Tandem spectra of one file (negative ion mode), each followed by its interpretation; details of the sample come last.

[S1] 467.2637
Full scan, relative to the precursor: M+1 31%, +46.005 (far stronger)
mz[421.2585]=1.000 C24H37O6- loss of CH2O2
mz[422.2617]=0.030
ID: Ion formula C25H39O8-; adduct and structure open. Likely class: Steroids and steroid derivatives. Retention 4.1 min. CE 30.

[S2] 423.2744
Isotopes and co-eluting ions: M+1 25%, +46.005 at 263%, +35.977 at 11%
mz[59.0137]=0.147 C2H3O2-
mz[327.2320]=0.010 C22H31O2- loss of C2H8O4
mz[343.1175]=0.036
mz[361.2326]=0.011
mz[363.2530]=0.093 C22H35O4- loss of C2H4O2
mz[377.2906]=0.011
mz[423.2737]=1.000 precursor
ID: Ion formula C24H39O6-; adduct and structure open. Retention 4.1 min. CE 30.

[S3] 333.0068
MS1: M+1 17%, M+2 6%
mz[80.9651]=0.034
mz[251.1651]=0.027
mz[253.0500]=1.000 C15H9O4- loss of SO3
mz[333.0070]=0.149 precursor
ID: Likely formula C15H10O7S ([M-H]-, ion C15H9O7S-). Retention 4.1 min. CE 30.
Structure candidates for C15H10O7S [M-H]-, most likely first: Daidzein 4'-sulfate, O=c1c(-c2ccc(OS(=O)(=O)O)cc2)coc2cc(O)ccc12 10%; [3-(4-hydroxyphenyl)-4-oxochromen-7-yl] hydrogen sulfate, O=c1c(-c2ccc(O)cc2)coc2cc(OS(=O)(=O)O)ccc12 3%; none of these 87%

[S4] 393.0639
mz[79.9573]=0.154
mz[80.9651]=0.067 HO3S-
mz[263.0951]=0.051
mz[311.2226]=0.062
mz[313.1076]=1.000 C18H17O5- loss of SO3
mz[393.0638]=0.741 precursor
ID: Likely formula C18H18O8S ([M-H]-, ion C18H17O8S-). Retention 4.1 min. CE 30.

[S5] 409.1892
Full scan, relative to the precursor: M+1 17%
mz[80.9651]=0.588 HO3S-
mz[152.9956]=0.237
mz[171.1025]=0.168 C9H15O3-
mz[201.1127]=0.126 C10H17O4-
mz[213.1125]=0.096 C11H17O4-
mz[227.1286]=0.404 C12H19O4-
mz[309.2069]=0.238 C18H29O4- loss of H4O4S
mz[327.2169]=1.000 C18H31O5- loss of H2O3S
mz[391.1775]=0.251
mz[409.1894]=0.807 precursor
ID: Likely formula C18H34O8S ([M-H]-, ion C18H33O8S-). Retention 4.1 min. CE 30.
Structure candidates for C18H34O8S [M-H]-, most likely first: CCCCCC(O)C(CC(=O)C(O)CCCCCCCC(=O)O)S(=O)(=O)O (in silico) 13%; CCCCCC1OC1CC(O)C(CCCCCCCC(=O)OO)S(=O)(=O)O 4%; none of these 83%

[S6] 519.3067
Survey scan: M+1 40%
mz[96.0089]=0.107 C4H2NO2-
mz[96.9598]=0.010
mz[114.0195]=0.030 C4H4NO3-
mz[131.0459]=0.051 C4H7N2O3-
mz[404.2795]=0.059 C24H38NO4-
mz[444.2758]=0.023 C26H38NO5- loss of C2H5NO2
mz[471.2736]=0.015
mz[475.3160]=0.020 C27H43N2O5- loss of CO2
mz[501.2961]=0.090 C28H41N2O6- loss of H2O
mz[519.3058]=1.000 precursor
ID: Likely formula C28H44N2O7 ([M-H]-, ion C28H43N2O7-). Retention 4.2 min. CE 30.
Structure candidates for C28H44N2O7 [M-H]-, most likely first: CC(CCC(=O)NC(CC(N)=O)C(=O)O)C1CCC2C3C(O)CC4CC(O)CCC4(C)C3CC(=O)C12C (in silico) 8%; CC(CCC(=O)NC(CC(N)=O)C(=O)O)C1CCC2C3C(=O)C(O)C4CC(O)CCC4(C)C3CCC12C (in silico) 7%; none of these 85%

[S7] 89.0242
mz[41.0032]=0.015 C2HO- loss of CH4O2
mz[43.0189]=0.157 C2H3O- loss of CH2O2
mz[59.0137]=0.038 C2H3O2- loss of CH2O
mz[71.0137]=0.011 C3H3O2- loss of H2O
mz[89.0242]=1.000 precursor
ID: Ion formula C3H5O3-; adduct and structure open. Retention 4.1 min. CE 30.

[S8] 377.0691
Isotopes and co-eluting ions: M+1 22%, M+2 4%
mz[297.1124]=0.803 C18H17O4- loss of SO3
mz[377.0686]=1.000 precursor
ID: Likely formula C18H18O7S ([M-H]-, ion C18H17O7S-). Retention 4.1 min. CE 30.

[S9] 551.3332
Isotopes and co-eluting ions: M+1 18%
mz[104.0352]=0.025 C3H6NO3-
mz[464.3022]=0.042 C26H42NO6- loss of C3H5NO2
mz[477.3316]=0.012
mz[489.3316]=0.096 C28H45N2O5- loss of CH2O3
mz[505.3145]=0.029
mz[507.3444]=0.028 C28H47N2O6- loss of CO2
mz[521.3220]=0.415 C28H45N2O7- loss of CH2O
mz[522.3263]=0.027
mz[533.3213]=0.022 C29H45N2O7- loss of H2O
mz[551.3332]=1.000 precursor
ID: Likely formula C29H48N2O8 ([M-H]-, ion C29H47N2O8-). Retention 4.1 min. CE 30.

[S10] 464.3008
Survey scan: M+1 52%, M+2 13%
mz[74.0247]=0.051 C2H4NO2-
mz[96.9598]=0.006
mz[419.2453]=0.006
mz[420.3101]=0.006 C25H42NO4- loss of CO2
mz[464.3006]=1.000 precursor
ID: Likely formula C26H43NO6 ([M-H]-, ion C26H42NO6-). Retention 4.1 min. CE 30.
Structure candidates for C26H43NO6 [M-H]-, most likely first: glycocholic acid, CC(CCC(=O)NCC(=O)O)C1CCC2C3C(O)CC4CC(O)CCC4(C)C3CC(O)C12C 16%; CC(CCC(=O)NCC(=O)O)C1CCC2C3CC(O)C4CC(O)CCC4(C)C3CC(O)C12C 12%; CC(CCC(=O)NCC(=O)O)C1CCC2C3CC(O)C4C(O)CCCC4(C)C3CC(O)C12C 9%; glycohyocholic acid, CC(CCC(=O)NCC(=O)O)C1CCC2C3C(O)C(O)C4CC(O)CCC4(C)C3CCC12C 7%; CC(CCC(=O)NCC(=O)O)C1CCC2C3(O)CCC4CC(O)CCC4(C)C3CC(O)C12C 6%; none of these 50%

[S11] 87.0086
mz[41.0032]=0.013 C2HO- loss of CH2O2
mz[43.0189]=0.049 C2H3O- loss of CO2
mz[61.9152]=0.011
mz[87.0087]=1.000 precursor
ID: Ion formula C3H3O3-; adduct and structure open. Retention 4.1 min. CE 30.

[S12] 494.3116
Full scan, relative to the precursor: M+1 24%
mz[54.9186]=0.010
mz[54.9246]=0.044
mz[74.0247]=0.013 C2H4NO2-
mz[104.0351]=0.039 C3H6NO3-
mz[420.3106]=0.012
mz[432.3110]=0.035 C26H42NO4- loss of CH2O3
mz[446.2906]=0.023 C26H40NO5- loss of CH4O2
mz[464.3007]=0.217 C26H42NO6- loss of CH2O
mz[465.3062]=0.010
mz[494.3160]=1.000 precursor
ID: Level 3: C27H45NO7 | [M-H]- | Ser-aMCA or isomer | CC(CCC(=O)NC(CO)C(=O)O)C1CCC2C3C(O)C(O)C4CC(O)CCC4(C)C3CCC12C Ambiguous: Ser-CA (CC(CCC(=O)NC(CO)C(=O)O)C1CCC2C3C(O)CC4CC(O)CCC4(C)C3CC(O)C12C) fits too. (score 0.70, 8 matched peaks). Retention 4.1 min. CE 30.

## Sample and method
Organism: Mus musculus
MS platform: Thermo Orbitrap Exploris 120
Sample: dose: 0 mg/kg; extract: 80% methanol-water; treatment: saline control (gavage); material: ileal contents; time: 8 weeks; strain: C57BL/6J
Project: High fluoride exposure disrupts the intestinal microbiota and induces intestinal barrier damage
